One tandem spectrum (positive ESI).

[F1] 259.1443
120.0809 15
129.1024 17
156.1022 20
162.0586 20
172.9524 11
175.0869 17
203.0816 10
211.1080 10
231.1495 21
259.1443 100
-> Ion formula C15H19N2O2+; adduct and structure open. This ion alone may not settle the call. Estimated probability 0.96. RT 39 s.
Peaks:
  120.0809 C8H10N+
  156.1022 C8H14NO2+
  175.0869 C10H11N2O+ loss of C5H8O
  203.0816 C11H11N2O2+ loss of C4H8
  231.1495 C14H19N2O+ loss of CO
  259.1443 C15H19N2O2+ precursor

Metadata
Species: Pseudomonas sp. GV021
Instrument: Q Exactive
Preparation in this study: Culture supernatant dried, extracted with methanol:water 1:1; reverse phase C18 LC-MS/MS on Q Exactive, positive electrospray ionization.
Run details: medium: R2A; material: culture supernatant; strain: Pseudomonas sp. GV021; method: C18 reverse phase, positive mode, Q Exactive; extract: methanol-water (1:1)
Project: Populus trees 153 microbial isolates
